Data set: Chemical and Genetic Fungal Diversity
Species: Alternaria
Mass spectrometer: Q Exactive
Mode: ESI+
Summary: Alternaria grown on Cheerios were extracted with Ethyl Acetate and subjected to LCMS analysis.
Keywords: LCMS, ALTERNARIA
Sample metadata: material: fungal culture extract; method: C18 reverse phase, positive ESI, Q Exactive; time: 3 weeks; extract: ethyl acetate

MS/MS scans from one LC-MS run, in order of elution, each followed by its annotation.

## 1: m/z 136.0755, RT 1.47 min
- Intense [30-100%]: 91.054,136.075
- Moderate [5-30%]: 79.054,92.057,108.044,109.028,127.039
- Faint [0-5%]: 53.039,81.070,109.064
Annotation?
Ion formula C8H10NO+; adduct and structure open. (p = 1.00).
Assigned peaks: 79.054: C6H7+ (C2H3NO lost) | 81.070: C6H9+ (C2HNO lost) | 91.054: C7H7+ (CH3NO lost) | 108.044: C6H6NO+ (C2H4 lost) | 109.064: C7H9O+ (HCN lost) | 136.075: C8H10NO+ precursor

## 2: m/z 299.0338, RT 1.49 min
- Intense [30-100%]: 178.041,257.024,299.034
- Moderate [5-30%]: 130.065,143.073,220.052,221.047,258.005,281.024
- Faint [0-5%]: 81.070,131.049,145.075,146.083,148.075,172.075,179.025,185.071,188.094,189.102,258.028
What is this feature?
Ion formula C13H13Cl2N2O2+; adduct and structure open. (p = 0.93).
Assigned peaks: 81.070: C6H9+ | 130.065: C9H8N+ | 131.049: C9H7O+ | 143.073: C10H9N+• | 145.075: C9H9N2+ | 148.075: C9H10NO+ | 172.075: C11H10NO+ | 178.041: C10H9ClN+ | 179.025: C10H8ClO+ | 185.071: C11H9N2O+ | 189.102: C11H13N2O+ | 220.052: C12H11ClNO+ (CH2ClNO lost) | 221.047: C11H10ClN2O+ (C2H3ClO lost) | 257.024: C11H11Cl2N2O+ (C2H2O lost) | 281.024: C13H11Cl2N2O+ (H2O lost) | 299.034: C13H13Cl2N2O2+ precursor

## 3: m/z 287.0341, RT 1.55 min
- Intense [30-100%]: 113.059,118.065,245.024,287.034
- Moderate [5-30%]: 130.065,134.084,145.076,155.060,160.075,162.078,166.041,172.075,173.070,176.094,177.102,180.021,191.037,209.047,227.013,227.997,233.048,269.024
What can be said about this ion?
Tentative composition C12H13Cl2N2O2+. (p = 0.82).
Assigned peaks: 113.059: C6H9O2+ | 118.065: C8H8N+ | 130.065: C9H8N+ | 134.084: C8H10N2+• | 145.076: C9H9N2+ | 155.060: C10H7N2+ | 160.075: C10H10NO+ | 166.041: C9H9ClN+ | 172.075: C11H10NO+ | 173.070: C10H9N2O+ | 176.094: C10H12N2O+• | 177.102: C10H13N2O+ | 180.021: C9H7ClNO+ | 191.037: C10H8ClN2+ (C2H5ClO2 lost) | 209.047: C10H10ClN2O+ (C2H3ClO lost) | 227.013: C10H9Cl2N2+ (C2H4O2 lost) | 227.997: C10H8Cl2NO+ (C2H5NO lost) | 233.048: C12H10ClN2O+ (H3ClO lost) | 245.024: C10H11Cl2N2O+ (C2H2O lost) | 269.024: C12H11Cl2N2O+ (H2O lost) | 287.034: C12H13Cl2N2O2+ precursor

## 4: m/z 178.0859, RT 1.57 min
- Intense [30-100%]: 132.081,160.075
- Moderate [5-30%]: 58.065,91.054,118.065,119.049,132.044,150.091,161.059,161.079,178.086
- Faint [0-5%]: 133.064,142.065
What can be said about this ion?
Ion formula C10H12NO2+; adduct and structure open. (p = 1.00).
Assigned peaks: 58.065: C3H8N+ | 91.054: C7H7+ (C3H5NO2 lost) | 118.065: C8H8N+ (C2H4O2 lost) | 119.049: C8H7O+ (C2H5NO lost) | 132.044: C8H6NO+ (C2H6O lost) | 132.081: C9H10N+ (CH2O2 lost) | 133.064: C9H9O+ (CH3NO lost) | 142.065: C10H8N+ (2 H2O lost) | 150.091: C9H12NO+ (CO lost) | 160.075: C10H10NO+ (H2O lost) | 161.059: C10H9O2+ (NH3 lost) | 178.086: C10H12NO2+ precursor
Chance of each structure for C10H11NO2 [M+H]+: 5-Hydroxytryptophol, OCCc1c[nH]c2ccc(O)cc12: 0.11 | 2-(1H-indol-3-yl)ethane-1,1-diol, OC(O)Cc1c[nH]c2ccccc12: 0.04 | other: 0.85

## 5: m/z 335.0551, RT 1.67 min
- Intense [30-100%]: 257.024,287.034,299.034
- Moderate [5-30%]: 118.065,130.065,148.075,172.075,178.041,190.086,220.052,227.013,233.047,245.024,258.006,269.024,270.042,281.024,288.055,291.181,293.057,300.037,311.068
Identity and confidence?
C13H17Cl2N2O4+; most likely C13H16Cl2N2O4 as [M+H]+. No structure assigned. Likely class: Benzene and substituted derivatives. (p = 0.97).
Assigned peaks: 118.065: C8H8N+ | 130.065: C9H8N+ | 148.075: C9H10NO+ | 172.075: C11H10NO+ | 178.041: C10H9ClN+ | 190.086: C11H12NO2+ | 220.052: C12H11ClNO+ | 227.013: C10H9Cl2N2+ | 233.047: C12H10ClN2O+ | 245.024: C10H11Cl2N2O+ (C3H6O3 lost) | 257.024: C11H11Cl2N2O+ (C2H6O3 lost) | 269.024: C12H11Cl2N2O+ (CH6O3 lost) | 281.024: C13H11Cl2N2O+ (3 H2O lost) | 287.034: C12H13Cl2N2O2+ (CH4O2 lost) | 293.057: C12H17Cl2NO3+• | 299.034: C13H13Cl2N2O2+ (2 H2O lost)
Chance of each structure for C13H16Cl2N2O4 [M+H]+: CC(=O)Nc1ccc(C(O)C(CO)NC(=O)C(Cl)Cl)cc1: 0.44 | other: 0.56

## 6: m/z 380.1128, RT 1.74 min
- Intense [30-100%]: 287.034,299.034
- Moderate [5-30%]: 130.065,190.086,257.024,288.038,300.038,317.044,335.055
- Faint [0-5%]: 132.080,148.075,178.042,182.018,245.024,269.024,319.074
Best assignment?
No confident match or formula.

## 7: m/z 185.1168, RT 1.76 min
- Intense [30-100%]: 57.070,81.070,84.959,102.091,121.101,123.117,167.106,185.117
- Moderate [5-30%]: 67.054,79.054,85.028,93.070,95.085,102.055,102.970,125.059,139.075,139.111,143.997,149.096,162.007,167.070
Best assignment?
C10H17O3+; most likely C10H16O3 as [M+H]+. No structure assigned. (p = 0.91).
Assigned peaks: 57.070: C4H9+ | 67.054: C5H7+ | 79.054: C6H7+ | 81.070: C6H9+ | 85.028: C4H5O2+ | 93.070: C7H9+ (C3H8O3 lost) | 95.085: C7H11+ (C3H6O3 lost) | 123.117: C9H15+ (CH2O3 lost) | 125.059: C7H9O2+ (C3H8O lost) | 139.075: C8H11O2+ (C2H6O lost) | 139.111: C9H15O+ (CH2O2 lost) | 149.096: C10H13O+ (2 H2O lost) | 167.106: C10H15O2+ (H2O lost) | 185.117: C10H17O3+ precursor

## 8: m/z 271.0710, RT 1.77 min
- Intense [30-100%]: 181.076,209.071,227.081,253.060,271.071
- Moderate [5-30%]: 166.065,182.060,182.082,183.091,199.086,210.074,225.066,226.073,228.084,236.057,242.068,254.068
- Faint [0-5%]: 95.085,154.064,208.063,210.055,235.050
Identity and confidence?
C14H11N2O4+; most likely C14H10N2O4 as [M+H]+. No structure assigned. (p = 0.89).
Assigned peaks: 166.065: C12H8N+ | 181.076: C12H9N2+ (C2H2O4 lost) | 182.060: C12H8NO+ (C2H3NO3 lost) | 183.091: C12H11N2+ (C2O4 lost) | 199.086: C12H11N2O+ (C2O3 lost) | 209.071: C13H9N2O+ (CH2O3 lost) | 225.066: C13H9N2O2+ (CH2O2 lost) | 226.073: C13H10N2O2+• | 227.081: C13H11N2O2+ (CO2 lost) | 253.060: C14H9N2O3+ (H2O lost) | 254.068: C14H10N2O3+• | 271.071: C14H11N2O4+ precursor
Chance of each structure for C14H10N2O4 [M+H]+: 5,10-dihydrophenazine-2,7-dicarboxylic acid, O=C(O)c1ccc2c(c1)Nc1ccc(C(=O)O)cc1N2: 0.18 | 5,5a-dihydrophenazine-1,6-dicarboxylic acid, O=C(O)C1=CC=CC2=Nc3c(cccc3C(=O)O)NC12: 0.12 | 10H-phenazine-1,5-dicarboxylic acid, O=C(O)c1cccc2c1Nc1ccccc1N2C(=O)O: 0.06 | 1,10-phenanthroline-1,10-dicarboxylic acid, O=C(O)N1C=CC=c2ccc3c(c21)N(C(=O)O)C=CC=3: 0.03 | other: 0.61

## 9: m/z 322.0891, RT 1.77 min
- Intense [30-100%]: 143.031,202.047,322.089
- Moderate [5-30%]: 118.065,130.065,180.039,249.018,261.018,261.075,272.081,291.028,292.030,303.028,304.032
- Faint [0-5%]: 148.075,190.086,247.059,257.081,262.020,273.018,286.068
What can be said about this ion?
C13H17NNaO7+; most likely C13H17NO7 as [M+Na]+. No structure assigned. (p = 0.94).
Assigned peaks: 118.065: C8H8N+ | 130.065: C9H8N+ | 143.031: C4H8NaO4+ | 202.047: C9H9NNaO3+ | 322.089: C13H17NNaO7+ precursor
Chance of each structure for C13H17NO7 [M+Na]+: O=CC(Nc1ccc(C(=O)O)cc1)C(O)C(O)C(O)CO (in silico): 0.11 | Nc1ccc(C(=O)OC(C=O)C(O)C(O)C(O)CO)cc1: 0.04 | O=C(O)c1ccccc1NC1OC(CO)C(O)C(O)C1O: 0.03 | other: 0.82

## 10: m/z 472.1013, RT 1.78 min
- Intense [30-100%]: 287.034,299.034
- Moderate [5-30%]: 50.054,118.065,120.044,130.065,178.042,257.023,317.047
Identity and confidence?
Precursor ion composition C26H18NO8+; no structure assigned.
Assigned peaks: 118.065: C8H8N+ | 120.044: C7H6NO+ | 130.065: C9H8N+

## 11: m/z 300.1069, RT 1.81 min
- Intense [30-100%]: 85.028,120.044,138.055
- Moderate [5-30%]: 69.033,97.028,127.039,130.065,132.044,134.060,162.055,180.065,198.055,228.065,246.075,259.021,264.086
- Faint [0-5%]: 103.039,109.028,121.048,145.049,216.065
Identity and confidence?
C13H18NO7+; most likely C13H17NO7 as [M+H]+. No structure assigned. (p = 1.00).
Assigned peaks: 69.033: C4H5O+ | 85.028: C4H5O2+ | 97.028: C5H5O2+ | 109.028: C6H5O2+ | 120.044: C7H6NO+ | 127.039: C6H7O3+ | 130.065: C9H8N+ | 132.044: C8H6NO+ | 134.060: C8H8NO+ | 138.055: C7H8NO2+ | 145.049: C6H9O4+ | 162.055: C9H8NO2+ | 180.065: C9H10NO3+ | 198.055: C12H8NO2+ | 216.065: C12H10NO3+ (CH8O4 lost) | 228.065: C13H10NO3+ (H8O4 lost) | 246.075: C13H12NO4+ (3 H2O lost) | 264.086: C13H14NO5+ (2 H2O lost)
Chance of each structure for C13H17NO7 [M+H]+: O=C(O)c1ccccc1NC1OC(CO)C(O)C(O)C1O: 0.36 | anthraniloyl-O-glucose, Nc1ccccc1C(=O)OC1OC(CO)C(O)C(O)C1O: 0.05 | other: 0.59

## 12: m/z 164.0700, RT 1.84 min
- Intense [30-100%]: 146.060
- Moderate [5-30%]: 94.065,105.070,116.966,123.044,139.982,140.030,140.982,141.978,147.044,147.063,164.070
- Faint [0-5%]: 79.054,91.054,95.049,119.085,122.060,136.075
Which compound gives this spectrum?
Ion formula C9H10NO2+; adduct and structure open. (p = 0.99).
Assigned peaks: 94.065: C6H8N+ (C3H2O2 lost) | 95.049: C6H7O+ (C3H3NO lost) | 105.070: C8H9+ (CHNO2 lost) | 123.044: C7H7O2+ (C2H3N lost) | 136.075: C8H10NO+ (CO lost) | 146.060: C9H8NO+ (H2O lost) | 147.044: C9H7O2+ (NH3 lost) | 164.070: C9H10NO2+ precursor
Chance of each structure for C9H9NO2 [M+H]+: 3-(4-hydroxyphenyl)prop-2-enamide, NC(=O)C=Cc1ccc(O)cc1: 0.19 | other: 0.81

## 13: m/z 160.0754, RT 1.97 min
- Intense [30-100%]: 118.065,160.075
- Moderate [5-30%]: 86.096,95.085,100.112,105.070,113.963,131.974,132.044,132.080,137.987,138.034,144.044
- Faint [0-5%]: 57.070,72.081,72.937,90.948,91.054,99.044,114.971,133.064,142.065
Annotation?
Ion formula C10H10NO+; adduct and structure open. Possibly formed in the source. (p = 0.99).
Assigned peaks: 91.054: C7H7+ (C3H3NO lost) | 105.070: C8H9+ (C2HNO lost) | 118.065: C8H8N+ (C2H2O lost) | 132.044: C8H6NO+ (C2H4 lost) | 132.080: C9H10N+ (CO lost) | 133.064: C9H9O+ (HCN lost) | 142.065: C10H8N+ (H2O lost) | 144.044: C9H6NO+ (CH4 lost) | 160.075: C10H10NO+ precursor

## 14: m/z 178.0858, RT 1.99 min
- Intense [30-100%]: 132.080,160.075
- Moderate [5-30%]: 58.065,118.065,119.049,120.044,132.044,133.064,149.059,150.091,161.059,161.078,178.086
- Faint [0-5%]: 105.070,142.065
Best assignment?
Ion formula C10H12NO2+; adduct and structure open. (p = 1.00).
Assigned peaks: 58.065: C3H8N+ | 118.065: C8H8N+ (C2H4O2 lost) | 119.049: C8H7O+ (C2H5NO lost) | 120.044: C7H6NO+ (C3H6O lost) | 132.044: C8H6NO+ (C2H6O lost) | 132.080: C9H10N+ (CH2O2 lost) | 133.064: C9H9O+ (CH3NO lost) | 149.059: C9H9O2+ (CH3N lost) | 150.091: C9H12NO+ (CO lost) | 160.075: C10H10NO+ (H2O lost) | 161.059: C10H9O2+ (NH3 lost) | 178.086: C10H12NO2+ precursor
Chance of each structure for C10H11NO2 [M+H]+: 5-Hydroxytryptophol, OCCc1c[nH]c2ccc(O)cc12: 0.11 | 2-(1H-indol-3-yl)ethane-1,1-diol, OC(O)Cc1c[nH]c2ccccc12: 0.04 | other: 0.85

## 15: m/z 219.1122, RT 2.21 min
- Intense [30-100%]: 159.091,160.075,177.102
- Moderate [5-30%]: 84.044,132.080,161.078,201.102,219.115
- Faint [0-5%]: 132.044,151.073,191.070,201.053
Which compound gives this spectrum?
C12H15N2O2+; most likely C12H14N2O2 as [M+H]+. No structure assigned. (p = 0.84).
Assigned peaks: 84.044: C4H6NO+ | 132.080: C9H10N+ (C3H5NO2 lost) | 159.091: C10H11N2+ (C2H4O2 lost) | 160.075: C10H10NO+ (C2H5NO lost) | 177.102: C10H13N2O+ (C2H2O lost) | 201.102: C12H13N2O+ (H2O lost) | 219.115: C12H15N2O2+ precursor

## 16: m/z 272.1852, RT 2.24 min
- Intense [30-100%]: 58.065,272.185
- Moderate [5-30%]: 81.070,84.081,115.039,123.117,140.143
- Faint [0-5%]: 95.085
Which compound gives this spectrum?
C14H26NO4+; most likely C14H25NO4 as [M+H]+. No structure assigned. Likely class: Fatty Acyls. (p = 0.96).
Assigned peaks: 58.065: C3H8N+ | 81.070: C6H9+ | 84.081: C5H10N+ | 115.039: C5H7O3+ | 123.117: C9H15+ | 140.143: C9H18N+ | 272.185: C14H26NO4+ precursor
Chance of each structure for C14H25NO4 [M+H]+: COC(=O)CCC(=O)OC1CC(C)(C)NC(C)(C)C1: 0.25 | CC1(C)CC(OC(=O)CCCC(=O)O)CC(C)(C)N1: 0.23 | CC(CC(=O)OC1CC(C)(C)NC(C)(C)C1)C(=O)O: 0.04 | other: 0.48

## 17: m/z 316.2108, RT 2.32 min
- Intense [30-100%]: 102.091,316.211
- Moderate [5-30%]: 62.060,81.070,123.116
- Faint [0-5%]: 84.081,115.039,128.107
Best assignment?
C16H30NO5+; most likely C16H29NO5 as [M+H]+. No structure assigned. Likely class: Fatty Acyls. (p = 0.92).
Assigned peaks: 62.060: C2H8NO+ | 81.070: C6H9+ | 102.091: C5H12NO+ | 123.116: C9H15+ | 316.211: C16H30NO5+ precursor
Chance of each structure for C16H29NO5 [M+H]+: COC(=O)CCC(=O)OCCN1C(C)(C)CC(O)CC1(C)C: 0.11 | CC1(C)CC(OC(=O)CCCC(=O)O)CC(C)(C)N1CCO (in silico): 0.03 | COC(=O)CCC(=O)OC1CC(C)(C)N(CCO)C(C)(C)C1 (in silico): 0.03 | other: 0.83

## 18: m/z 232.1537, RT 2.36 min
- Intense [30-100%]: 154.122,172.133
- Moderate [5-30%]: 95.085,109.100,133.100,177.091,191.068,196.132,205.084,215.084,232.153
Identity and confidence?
Ion formula C11H22NO4+; adduct and structure open. (p = 1.00).
Assigned peaks: 95.085: C7H11+ | 109.100: C8H13+ | 154.122: C9H16NO+ (C2H6O3 lost) | 172.133: C9H18NO2+ (C2H4O2 lost) | 196.132: C11H18NO2+ (2 H2O lost) | 232.153: C11H22NO4+ precursor

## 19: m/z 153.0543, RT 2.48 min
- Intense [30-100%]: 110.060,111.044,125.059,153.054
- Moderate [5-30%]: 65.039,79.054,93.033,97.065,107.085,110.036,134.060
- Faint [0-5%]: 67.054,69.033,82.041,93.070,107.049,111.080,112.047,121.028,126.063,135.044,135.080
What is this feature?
Ion formula C8H9O3+; adduct and structure open. (p = 1.00).
Assigned peaks: 65.039: C5H5+ (C3H4O3 lost) | 67.054: C5H7+ (C3H2O3 lost) | 79.054: C6H7+ (C2H2O3 lost) | 93.033: C6H5O+ (C2H4O2 lost) | 97.065: C6H9O+ (C2O2 lost) | 111.044: C6H7O2+ (C2H2O lost) | 121.028: C7H5O2+ (CH4O lost) | 125.059: C7H9O2+ (CO lost) | 135.044: C8H7O2+ (H2O lost) | 153.054: C8H9O3+ precursor

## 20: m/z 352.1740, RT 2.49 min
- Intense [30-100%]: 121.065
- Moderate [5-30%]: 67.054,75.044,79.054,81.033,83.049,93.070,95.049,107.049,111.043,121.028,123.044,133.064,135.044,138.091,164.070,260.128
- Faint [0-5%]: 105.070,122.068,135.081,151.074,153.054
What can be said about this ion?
C18H26NO6+; most likely C18H25NO6 as [M+H]+. No structure assigned. Likely class: Phenols. (p = 0.92).
Assigned peaks: 67.054: C5H7+ | 75.044: C3H7O2+ | 79.054: C6H7+ | 81.033: C5H5O+ | 83.049: C5H7O+ | 93.070: C7H9+ | 95.049: C6H7O+ | 105.070: C8H9+ | 107.049: C7H7O+ | 111.043: C6H7O2+ | 121.028: C7H5O2+ | 121.065: C8H9O+ | 123.044: C7H7O2+ | 133.064: C9H9O+ | 135.044: C8H7O2+ | 138.091: C8H12NO+ | 153.054: C8H9O3+ | 164.070: C9H10NO2+ | 260.128: C15H18NO3+ (C3H8O3 lost)
Chance of each structure for C18H25NO6 [M+H]+: CC(O)C(O)C(O)C(O)C=CC=CC(=O)NCCc1ccc(O)cc1 (in silico): 0.21 | other: 0.79
